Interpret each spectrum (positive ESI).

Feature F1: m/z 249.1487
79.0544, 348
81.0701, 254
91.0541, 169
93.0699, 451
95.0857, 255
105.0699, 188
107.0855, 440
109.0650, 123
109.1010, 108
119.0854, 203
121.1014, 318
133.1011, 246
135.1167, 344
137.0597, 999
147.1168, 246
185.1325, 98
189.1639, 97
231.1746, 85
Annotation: Composition C15H21O3+; not identified further. Estimated probability 1.00. tR 4.2 min.
Fragment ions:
- 79.0544 C6H7+ loss of C9H14O3
- 81.0701 C6H9+ loss of C9H12O3
- 91.0541 C7H7+ loss of C8H14O3
- 93.0699 C7H9+ loss of C8H12O3
- 95.0857 C7H11+ loss of C8H10O3
- 105.0699 C8H9+ loss of C7H12O3
- 107.0855 C8H11+ loss of C7H10O3
- 109.0650 C7H9O+ loss of C8H12O2
- 109.1010 C8H13+ loss of C7H8O3
- 119.0854 C9H11+ loss of C6H10O3
- 121.1014 C9H13+ loss of C6H8O3
- 133.1011 C10H13+ loss of C5H8O3
- 135.1167 C10H15+ loss of C5H6O3
- 137.0597 C8H9O2+ loss of C7H12O
- 147.1168 C11H15+ loss of C4H6O3
- 185.1325 C14H17+ loss of CH2O2 + H2O

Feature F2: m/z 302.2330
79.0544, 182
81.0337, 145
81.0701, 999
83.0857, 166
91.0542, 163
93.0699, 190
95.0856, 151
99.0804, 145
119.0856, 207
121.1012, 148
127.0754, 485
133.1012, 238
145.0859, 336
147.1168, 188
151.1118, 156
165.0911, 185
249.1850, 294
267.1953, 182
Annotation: Ion C16H32NO4+, likely [M+NH4]+ of C16H28O4; structure open. Estimated probability 0.94. tR 4.1 min.
Fragment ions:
- 79.0544 C6H7+
- 81.0337 C5H5O+
- 81.0701 C6H9+
- 83.0857 C6H11+
- 91.0542 C7H7+
- 93.0699 C7H9+
- 95.0856 C7H11+
- 99.0804 C6H11O+
- 119.0856 C9H11+ loss of C7H21NO4
- 121.1012 C9H13+ loss of C7H19NO4
- 127.0754 C7H11O2+ loss of C9H21NO2
- 133.1012 C10H13+ loss of C6H19NO4
- 145.0859 C7H13O3+ loss of C9H19NO
- 147.1168 C11H15+ loss of C5H17NO4
- 151.1118 C10H15O+ loss of C6H17NO3
- 165.0911 C10H13O2+ loss of C6H19NO2
- 249.1850 C16H25O2+ loss of 2 H2O + NH3
- 267.1953 C16H27O3+ loss of H2O + NH3

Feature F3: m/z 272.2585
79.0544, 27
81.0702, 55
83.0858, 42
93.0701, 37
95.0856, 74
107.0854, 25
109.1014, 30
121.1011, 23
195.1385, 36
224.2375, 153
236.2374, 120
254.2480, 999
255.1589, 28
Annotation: Ion C16H34NO2+, likely [M+H]+ of C16H33NO2; structure open. Estimated probability 0.99. tR 4.2 min.
Fragment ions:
- 81.0702 C6H9+ loss of C10H25NO2
- 83.0858 C6H11+ loss of C10H23NO2
- 95.0856 C7H11+ loss of C9H23NO2
- 224.2375 C15H30N+ loss of CH4O2
- 236.2374 C16H30N+ loss of 2 H2O
- 254.2480 C16H32NO+ loss of H2O

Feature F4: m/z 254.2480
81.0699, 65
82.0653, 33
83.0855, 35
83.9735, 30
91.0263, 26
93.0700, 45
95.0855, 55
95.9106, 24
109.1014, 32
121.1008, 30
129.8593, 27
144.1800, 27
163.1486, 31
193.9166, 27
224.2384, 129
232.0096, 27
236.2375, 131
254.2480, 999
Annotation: Composition C16H32NO+; not identified further. Estimated probability 0.99. Possibly an in-source product of F3. tR 4.2 min.
Fragment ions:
- 81.0699 C6H9+ loss of C10H23NO
- 82.0653 C5H8N+ loss of C11H24O
- 83.0855 C6H11+ loss of C10H21NO
- 93.0700 C7H9+ loss of C9H23NO
- 95.0855 C7H11+ loss of C9H21NO
- 109.1014 C8H13+ loss of C8H19NO
- 121.1008 C9H13+ loss of C7H19NO
- 224.2384 C15H30N+ loss of CH2O
- 236.2375 C16H30N+ loss of H2O
- 254.2480 C16H32NO+ precursor

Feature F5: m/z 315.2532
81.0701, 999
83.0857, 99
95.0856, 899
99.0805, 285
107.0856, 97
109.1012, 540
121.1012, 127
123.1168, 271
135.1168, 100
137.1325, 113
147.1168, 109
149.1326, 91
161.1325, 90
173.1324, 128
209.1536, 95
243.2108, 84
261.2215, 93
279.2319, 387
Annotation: Ion C18H35O4+, likely [M+H]+ of C18H34O4; structure open. Estimated probability 0.81. tR 4.1 min.
Candidates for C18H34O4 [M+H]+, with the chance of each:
- 18-hydroxy-(9,10)-epoxy-octadecanoate, O=C(O)CCCCCCCC1OC1CCCCCCCCO: 0.10
- other: 0.90
Fragment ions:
- 81.0701 C6H9+
- 83.0857 C6H11+
- 95.0856 C7H11+
- 99.0805 C6H11O+
- 107.0856 C8H11+
- 109.1012 C8H13+
- 121.1012 C9H13+ loss of C9H22O4
- 123.1168 C9H15+ loss of C9H20O4
- 135.1168 C10H15+ loss of C8H20O4
- 137.1325 C10H17+ loss of C8H18O4
- 147.1168 C11H15+ loss of C7H20O4
- 149.1326 C11H17+ loss of C7H18O4
- 161.1325 C12H17+ loss of C6H18O4
- 173.1324 C13H17+ loss of C5H18O4
- 243.2108 C18H27+ loss of H8O4
- 261.2215 C18H29O+ loss of 3 H2O
- 279.2319 C18H31O2+ loss of 2 H2O

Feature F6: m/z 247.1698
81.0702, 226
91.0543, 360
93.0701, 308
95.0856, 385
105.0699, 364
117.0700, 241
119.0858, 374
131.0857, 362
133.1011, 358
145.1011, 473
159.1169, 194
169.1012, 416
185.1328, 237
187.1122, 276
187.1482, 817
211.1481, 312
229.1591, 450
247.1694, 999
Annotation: Composition C16H23O2+; not identified further. Estimated probability 1.00. tR 4.2 min.
Fragment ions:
- 81.0702 C6H9+ loss of C10H14O2
- 91.0543 C7H7+ loss of C9H16O2
- 93.0701 C7H9+ loss of C9H14O2
- 95.0856 C7H11+ loss of C9H12O2
- 105.0699 C8H9+ loss of C8H14O2
- 117.0700 C9H9+ loss of C7H14O2
- 119.0858 C9H11+ loss of C7H12O2
- 131.0857 C10H11+ loss of C6H12O2
- 133.1011 C10H13+ loss of C6H10O2
- 145.1011 C11H13+ loss of C5H10O2
- 159.1169 C12H15+ loss of C4H8O2
- 169.1012 C13H13+ loss of C3H10O2
- 185.1328 C14H17+ loss of C2H6O2
- 187.1122 C13H15O+ loss of C3H8O
- 187.1482 C14H19+ loss of C2H4O2
- 211.1481 C16H19+ loss of 2 H2O
- 229.1591 C16H21O+ loss of H2O
- 247.1694 C16H23O2+ precursor

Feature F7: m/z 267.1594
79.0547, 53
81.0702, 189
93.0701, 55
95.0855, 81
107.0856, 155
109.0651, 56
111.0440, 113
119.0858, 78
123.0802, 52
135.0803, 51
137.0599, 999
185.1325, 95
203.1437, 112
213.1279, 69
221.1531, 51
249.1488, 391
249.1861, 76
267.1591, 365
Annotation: Composition C15H23O4+; not identified further. Estimated probability 1.00. tR 4.2 min.
Fragment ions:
- 79.0547 C6H7+ loss of C9H16O4
- 81.0702 C6H9+ loss of C9H14O4
- 93.0701 C7H9+ loss of C8H14O4
- 95.0855 C7H11+ loss of C8H12O4
- 107.0856 C8H11+ loss of C7H12O4
- 109.0651 C7H9O+ loss of C8H14O3
- 111.0440 C6H7O2+ loss of C9H16O2
- 119.0858 C9H11+ loss of C6H12O4
- 123.0802 C8H11O+ loss of C7H12O3
- 135.0803 C9H11O+ loss of C6H12O3
- 137.0599 C8H9O2+ loss of C7H14O2
- 185.1325 C14H17+ loss of CH6O4
- 203.1437 C14H19O+ loss of CH2O2 + H2O
- 213.1279 C15H17O+ loss of 3 H2O
- 221.1531 C14H21O2+ loss of CH2O2
- 249.1488 C15H21O3+ loss of H2O
- 267.1591 C15H23O4+ precursor

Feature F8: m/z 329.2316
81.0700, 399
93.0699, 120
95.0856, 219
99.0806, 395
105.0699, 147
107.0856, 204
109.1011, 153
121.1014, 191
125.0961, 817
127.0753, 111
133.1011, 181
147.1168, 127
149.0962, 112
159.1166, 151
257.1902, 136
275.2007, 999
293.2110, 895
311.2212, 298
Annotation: Composition C18H33O5+; not identified further. Estimated probability 1.00. tR 4.1 min.
Fragment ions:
- 81.0700 C6H9+
- 93.0699 C7H9+
- 95.0856 C7H11+
- 99.0806 C6H11O+
- 105.0699 C8H9+
- 107.0856 C8H11+
- 109.1011 C8H13+
- 121.1014 C9H13+
- 125.0961 C8H13O+
- 127.0753 C7H11O2+
- 133.1011 C10H13+ loss of C8H20O5
- 147.1168 C11H15+ loss of C7H18O5
- 149.0962 C10H13O+ loss of C8H20O4
- 159.1166 C12H15+ loss of C6H18O5
- 257.1902 C18H25O+ loss of H8O4
- 275.2007 C18H27O2+ loss of 3 H2O
- 293.2110 C18H29O3+ loss of 2 H2O
- 311.2212 C18H31O4+ loss of H2O

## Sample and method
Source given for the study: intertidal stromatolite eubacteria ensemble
Acquired on: Q Exactive
Preparation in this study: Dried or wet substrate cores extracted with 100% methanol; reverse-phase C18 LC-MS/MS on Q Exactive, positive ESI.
Core depth: bottom
Time: day 2
Material: stromatolite substrate core
Extract: methanol (100%)
Method: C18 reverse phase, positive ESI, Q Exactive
Setting: Middle of pool
Data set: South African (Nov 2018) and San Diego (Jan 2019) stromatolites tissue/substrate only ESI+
